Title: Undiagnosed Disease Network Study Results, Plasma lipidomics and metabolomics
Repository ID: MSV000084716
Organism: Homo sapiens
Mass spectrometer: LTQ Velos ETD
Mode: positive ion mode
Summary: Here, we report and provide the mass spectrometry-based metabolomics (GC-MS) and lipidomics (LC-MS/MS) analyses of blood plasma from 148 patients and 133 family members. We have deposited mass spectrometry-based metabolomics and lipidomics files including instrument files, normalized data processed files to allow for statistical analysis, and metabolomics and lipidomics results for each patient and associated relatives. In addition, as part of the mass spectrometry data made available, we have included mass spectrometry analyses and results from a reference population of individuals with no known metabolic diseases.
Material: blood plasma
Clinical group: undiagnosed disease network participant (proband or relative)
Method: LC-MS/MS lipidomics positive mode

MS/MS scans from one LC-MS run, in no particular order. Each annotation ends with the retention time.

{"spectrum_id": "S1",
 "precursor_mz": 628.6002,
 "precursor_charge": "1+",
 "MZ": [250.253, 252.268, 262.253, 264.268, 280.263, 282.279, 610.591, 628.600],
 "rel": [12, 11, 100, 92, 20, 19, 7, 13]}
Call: Assigned ions: 282.279 C18H36NO+, 280.263 C18H34NO+, 264.268 C18H34N+, 262.253 C18H32N+. ceramide; Cer 42:3;O2; C42H79NO3; [M+H-H2O]+. Only the total of carbons and double bonds is known. Observed at 23.6 min.

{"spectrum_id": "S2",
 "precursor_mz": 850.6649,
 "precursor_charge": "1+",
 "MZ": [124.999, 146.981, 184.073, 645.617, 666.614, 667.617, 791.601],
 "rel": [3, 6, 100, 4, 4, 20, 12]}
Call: Lipid PC O-42:5 (C50H92NO7P, [M+H]+); chains and positions are not fixed. Confidence 0.95. Observed at 23.8 min.

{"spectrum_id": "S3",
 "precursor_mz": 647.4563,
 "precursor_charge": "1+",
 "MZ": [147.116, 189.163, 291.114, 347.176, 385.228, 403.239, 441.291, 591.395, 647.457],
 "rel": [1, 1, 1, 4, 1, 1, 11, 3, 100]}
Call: C42H64O3P+; most likely C42H63O3P as [M+H]+. No structure assigned. Class: Benzene and substituted derivatives. Confidence 0.96. Observed at 24.7 min.
Structure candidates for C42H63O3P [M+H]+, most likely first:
  Irgafos 168, CC(C)(C)c1ccc(OP(Oc2ccc(C(C)(C)C)cc2C(C)(C)C)Oc2ccc(C(C)(C)C)cc2C(C)(C)C)c(C(C)(C)C)c1, p=42%
  tris(3,5-ditert-butylphenyl) phosphite, CC(C)(C)c1cc(OP(Oc2cc(C(C)(C)C)cc(C(C)(C)C)c2)Oc2cc(C(C)(C)C)cc(C(C)(C)C)c2)cc(C(C)(C)C)c1, p=3%
  not listed, p=55%

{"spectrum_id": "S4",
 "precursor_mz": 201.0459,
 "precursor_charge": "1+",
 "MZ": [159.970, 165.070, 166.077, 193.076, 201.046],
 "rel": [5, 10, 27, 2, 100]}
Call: The ion is C13H10Cl+. Class: Benzene and substituted derivatives. Confidence 1.00. Observed at 6.3 min.

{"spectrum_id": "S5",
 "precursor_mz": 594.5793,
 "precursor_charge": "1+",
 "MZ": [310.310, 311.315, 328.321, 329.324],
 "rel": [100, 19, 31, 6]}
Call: C38H76NO3+; most likely C38H75NO3 as [M+H]+. No structure assigned. Class: Fatty Acyls. Confidence 0.99. Observed at 24.3 min.
Structure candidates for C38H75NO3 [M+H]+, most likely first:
  2-(octadecanoylamino)ethyl octadecanoate, CCCCCCCCCCCCCCCCCC(=O)NCCOC(=O)CCCCCCCCCCCCCCCCC, p=18%
  N-(2-hydroxyethyl)-N-octadecanoyloctadecanamide, CCCCCCCCCCCCCCCCCC(=O)N(CCO)C(=O)CCCCCCCCCCCCCCCCC, p=3%
  not listed, p=79%

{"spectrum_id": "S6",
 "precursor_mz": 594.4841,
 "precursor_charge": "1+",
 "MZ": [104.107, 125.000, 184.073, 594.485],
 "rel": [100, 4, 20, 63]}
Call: The ion is C32H69NO6P+. Class: Glycerophospholipids. Confidence 1.00. Observed at 17.1 min.

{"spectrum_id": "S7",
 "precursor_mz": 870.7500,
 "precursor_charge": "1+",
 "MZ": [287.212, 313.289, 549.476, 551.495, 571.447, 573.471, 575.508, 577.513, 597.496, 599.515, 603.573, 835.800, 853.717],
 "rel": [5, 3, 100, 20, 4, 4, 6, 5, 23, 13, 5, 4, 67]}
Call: The ion is C55H100NO6+. Class: Glycerolipids. Confidence 0.92. Observed at 27.1 min.

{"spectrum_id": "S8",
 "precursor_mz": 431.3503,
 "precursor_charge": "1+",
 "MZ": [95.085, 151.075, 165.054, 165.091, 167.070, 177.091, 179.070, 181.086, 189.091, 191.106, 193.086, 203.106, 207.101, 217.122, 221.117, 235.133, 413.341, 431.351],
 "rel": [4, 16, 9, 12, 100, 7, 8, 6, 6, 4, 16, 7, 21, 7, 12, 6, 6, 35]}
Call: Assigned ions: 207.101 C12H15O3+, 193.086 C11H13O3+, 167.070 C9H11O3+, 151.075 C9H11O2+. The ion is C28H47O3+. Confidence 0.99. Observed at 15.8 min.

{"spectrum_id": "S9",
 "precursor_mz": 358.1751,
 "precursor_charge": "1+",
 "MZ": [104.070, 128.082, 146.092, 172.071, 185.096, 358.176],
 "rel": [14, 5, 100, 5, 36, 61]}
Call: Assigned ions: 185.096 C13H13O+, 172.071 C6H10N3O3+, 146.092 C5H12N3O2+, 104.070 C4H10NO2+. Formula C19H23N3O4 ([M+H]+), rings plus double bonds: 10. No structure assigned. Observed at 3.4 min.

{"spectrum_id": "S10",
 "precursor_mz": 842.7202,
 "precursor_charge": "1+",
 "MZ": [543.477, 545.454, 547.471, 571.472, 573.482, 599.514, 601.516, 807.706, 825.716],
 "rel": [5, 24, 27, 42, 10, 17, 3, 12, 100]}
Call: Main product ions: 571.472 C37H63O4+, 547.471 C35H63O4+. The ion is C53H96NO6+. Class: Glycerolipids. Confidence 0.97. Observed at 26.2 min.
